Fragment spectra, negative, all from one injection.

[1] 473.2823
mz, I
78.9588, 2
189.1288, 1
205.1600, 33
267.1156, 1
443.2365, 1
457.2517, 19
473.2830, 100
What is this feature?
Ion C28H42O4P-, likely [M-H]- of C28H43O4P; structure open.
Possible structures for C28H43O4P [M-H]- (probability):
- bis(2,4-ditert-butylphenyl) hydrogen phosphate, CC(C)(C)c1ccc(OP(=O)(O)Oc2ccc(C(C)(C)C)cc2C(C)(C)C)c(C(C)(C)C)c1 (0.44)
- bis(3,5-ditert-butyl-4-hydroxyphenyl)phosphinic acid, CC(C)(C)c1cc(P(=O)(O)c2cc(C(C)(C)C)c(O)c(C(C)(C)C)c2)cc(C(C)(C)C)c1O (0.11)
- bis(3,5-ditert-butylphenyl) hydrogen phosphate, CC(C)(C)c1cc(OP(=O)(O)Oc2cc(C(C)(C)C)cc(C(C)(C)C)c2)cc(C(C)(C)C)c1 (0.04)
- not listed (0.41)
Peaks:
- 473.2830 = precursor
- 457.2517 = C27H38O4P-
- 443.2365 = C26H36O4P-
- 267.1156 = C14H20O3P-
- 205.1600 = C14H21O-
- 78.9588 = O3P-

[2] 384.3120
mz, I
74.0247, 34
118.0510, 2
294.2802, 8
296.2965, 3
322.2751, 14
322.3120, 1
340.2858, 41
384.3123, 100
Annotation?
Composition C22H42NO4-; not identified further. Class: Carboxylic acids and derivatives.
Peaks:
- 384.3123 = precursor
- 340.2858 = C20H38NO3-
- 322.2751 = C20H36NO2-
- 296.2965 = C19H38NO-
- 294.2802 = C19H36NO-
- 118.0510 = C4H8NO3-
- 74.0247 = C2H4NO2-

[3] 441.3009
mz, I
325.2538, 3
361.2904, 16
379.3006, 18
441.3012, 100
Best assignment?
Ion C28H41O4-, likely [M-H]- of C28H42O4; structure open. Class: Steroids and steroid derivatives.
Peaks:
- 441.3012 = precursor
- 379.3006 = C27H39O-
- 361.2904 = C27H37-
- 325.2538 = C23H33O-

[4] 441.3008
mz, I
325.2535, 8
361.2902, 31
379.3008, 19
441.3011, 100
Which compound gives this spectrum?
Ion C28H41O4-, likely [M-H]- of C28H42O4; structure open. Class: Steroids and steroid derivatives.
Peaks:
- 441.3011 = precursor
- 379.3008 = C27H39O-
- 361.2902 = C27H37-
- 325.2535 = C23H33O-

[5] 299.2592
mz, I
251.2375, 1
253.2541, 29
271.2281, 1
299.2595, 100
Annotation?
Composition C18H35O3-; not identified further. Class: Fatty Acyls.
Peaks:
- 299.2595 = precursor
- 253.2541 = C17H33O-

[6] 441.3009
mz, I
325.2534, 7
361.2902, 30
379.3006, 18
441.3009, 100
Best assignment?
Ion C28H41O4-, likely [M-H]- of C28H42O4; structure open. Class: Steroids and steroid derivatives.
Peaks:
- 441.3009 = precursor
- 379.3006 = C27H39O-
- 361.2902 = C27H37-
- 325.2534 = C23H33O-

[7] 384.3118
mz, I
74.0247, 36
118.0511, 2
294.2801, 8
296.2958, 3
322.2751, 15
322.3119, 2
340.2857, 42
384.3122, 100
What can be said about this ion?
Composition C22H42NO4-; not identified further. Class: Carboxylic acids and derivatives.
Peaks:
- 384.3122 = precursor
- 340.2857 = C20H38NO3-
- 322.3119 = C21H40NO-
- 322.2751 = C20H36NO2-
- 296.2958 = C19H38NO-
- 294.2801 = C19H36NO-
- 118.0511 = C4H8NO3-
- 74.0247 = C2H4NO2-

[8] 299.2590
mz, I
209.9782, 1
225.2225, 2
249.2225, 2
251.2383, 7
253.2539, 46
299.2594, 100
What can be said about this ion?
Composition C18H35O3-; not identified further. Class: Fatty Acyls.
Peaks:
- 299.2594 = precursor
- 253.2539 = C17H33O-
- 251.2383 = C17H31O-
- 225.2225 = C15H29O-

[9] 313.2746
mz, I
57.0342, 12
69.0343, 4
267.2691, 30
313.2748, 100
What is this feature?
Composition C19H37O3-; not identified further.
Peaks:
- 313.2748 = precursor
- 267.2691 = C18H35O-
- 69.0343 = C4H5O-
- 57.0342 = C3H5O-

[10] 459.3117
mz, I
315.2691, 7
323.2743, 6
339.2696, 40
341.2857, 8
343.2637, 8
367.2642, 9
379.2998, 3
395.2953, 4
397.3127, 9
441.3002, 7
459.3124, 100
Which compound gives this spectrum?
Composition C28H43O5-; not identified further.
Peaks:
- 459.3124 = precursor
- 441.3002 = C28H41O4-
- 395.2953 = C27H39O2-
- 379.2998 = C27H39O-
- 367.2642 = C25H35O2-
- 343.2637 = C23H35O2-
- 341.2857 = C24H37O-
- 339.2696 = C24H35O-
- 323.2743 = C24H35-
- 315.2691 = C22H35O-

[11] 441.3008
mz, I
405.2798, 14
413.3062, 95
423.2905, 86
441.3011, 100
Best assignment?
Ion C28H41O4-, likely [M-H]- of C28H42O4; structure open. Class: Steroids and steroid derivatives.
Possible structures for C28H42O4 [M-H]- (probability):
- CC(C)C(C)C=CC(C)C1CC(=O)C2=C3C(O)C4OC45CC(O)CCC5(C)C3CCC21C (0.17)
- CC(C)C(C)C=CC(C)C1CC2OC23C2=CC(=O)C4(O)CC(O)CCC4(C)C2CCC13C (0.10)
- not listed (0.73)
Peaks:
- 441.3011 = precursor
- 423.2905 = C28H39O3-
- 413.3062 = C27H41O3-
- 405.2798 = C28H37O2-

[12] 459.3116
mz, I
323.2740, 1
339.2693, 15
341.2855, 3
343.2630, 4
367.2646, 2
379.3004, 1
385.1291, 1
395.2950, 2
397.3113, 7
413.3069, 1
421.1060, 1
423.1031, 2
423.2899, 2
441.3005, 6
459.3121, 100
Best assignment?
Composition C28H43O5-; not identified further.
Peaks:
- 459.3121 = precursor
- 441.3005 = C28H41O4-
- 423.2899 = C28H39O3-
- 413.3069 = C27H41O3-
- 397.3113 = C27H41O2-
- 395.2950 = C27H39O2-
- 379.3004 = C27H39O-
- 367.2646 = C25H35O2-
- 341.2855 = C24H37O-
- 339.2693 = C24H35O-
- 323.2740 = C24H35-

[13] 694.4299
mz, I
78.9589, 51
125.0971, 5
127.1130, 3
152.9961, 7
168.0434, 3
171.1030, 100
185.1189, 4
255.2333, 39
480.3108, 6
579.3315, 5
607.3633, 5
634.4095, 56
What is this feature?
Composition C34H65NO11P-; not identified further. Class: Glycerophospholipids.
Peaks:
- 634.4095 = C32H61NO9P-
- 607.3633 = C30H56O10P-
- 579.3315 = C28H52O10P-
- 480.3108 = C23H47NO7P-
- 255.2333 = C16H31O2-
- 185.1189 = C10H17O3-
- 171.1030 = C9H15O3-
- 152.9961 = C3H6O5P-
- 125.0971 = C8H13O-
- 78.9589 = O3P-

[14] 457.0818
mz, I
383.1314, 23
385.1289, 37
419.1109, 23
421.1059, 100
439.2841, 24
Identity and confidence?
Unknown.

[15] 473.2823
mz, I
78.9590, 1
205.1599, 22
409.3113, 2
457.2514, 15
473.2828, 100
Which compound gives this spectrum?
Ion C28H42O4P-, likely [M-H]- of C28H43O4P; structure open.
Possible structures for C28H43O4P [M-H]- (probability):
- bis(2,4-ditert-butylphenyl) hydrogen phosphate, CC(C)(C)c1ccc(OP(=O)(O)Oc2ccc(C(C)(C)C)cc2C(C)(C)C)c(C(C)(C)C)c1 (0.44)
- bis(3,5-ditert-butyl-4-hydroxyphenyl)phosphinic acid, CC(C)(C)c1cc(P(=O)(O)c2cc(C(C)(C)C)c(O)c(C(C)(C)C)c2)cc(C(C)(C)C)c1O (0.11)
- bis(3,5-ditert-butylphenyl) hydrogen phosphate, CC(C)(C)c1cc(OP(=O)(O)Oc2cc(C(C)(C)C)cc(C(C)(C)C)c2)cc(C(C)(C)C)c1 (0.04)
- not listed (0.41)
Peaks:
- 473.2828 = precursor
- 457.2514 = C27H38O4P-
- 205.1599 = C14H21O-
- 78.9590 = O3P-

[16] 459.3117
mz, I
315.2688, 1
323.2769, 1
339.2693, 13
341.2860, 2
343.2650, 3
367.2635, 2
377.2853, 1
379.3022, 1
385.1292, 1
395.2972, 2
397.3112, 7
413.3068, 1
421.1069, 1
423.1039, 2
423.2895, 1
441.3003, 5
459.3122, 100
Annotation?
Composition C28H43O5-; not identified further.
Peaks:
- 459.3122 = precursor
- 441.3003 = C28H41O4-
- 423.2895 = C28H39O3-
- 413.3068 = C27H41O3-
- 397.3112 = C27H41O2-
- 377.2853 = C27H37O-
- 367.2635 = C25H35O2-
- 343.2650 = C23H35O2-
- 341.2860 = C24H37O-
- 339.2693 = C24H35O-
- 315.2688 = C22H35O-

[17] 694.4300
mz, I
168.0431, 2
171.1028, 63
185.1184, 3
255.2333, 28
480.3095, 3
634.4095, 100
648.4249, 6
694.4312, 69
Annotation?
Composition C34H65NO11P-; not identified further. Class: Glycerophospholipids.
Peaks:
- 694.4312 = precursor
- 648.4249 = C33H63NO9P-
- 634.4095 = C32H61NO9P-
- 255.2333 = C16H31O2-
- 171.1028 = C9H15O3-

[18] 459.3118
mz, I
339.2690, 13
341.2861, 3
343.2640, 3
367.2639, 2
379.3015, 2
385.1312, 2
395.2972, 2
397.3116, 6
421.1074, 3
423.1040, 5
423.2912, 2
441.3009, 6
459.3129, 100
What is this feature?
Composition C28H43O5-; not identified further.
Peaks:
- 459.3129 = precursor
- 441.3009 = C28H41O4-
- 423.2912 = C28H39O3-
- 397.3116 = C27H41O2-
- 379.3015 = C27H39O-
- 367.2639 = C25H35O2-
- 343.2640 = C23H35O2-
- 341.2861 = C24H37O-
- 339.2690 = C24H35O-
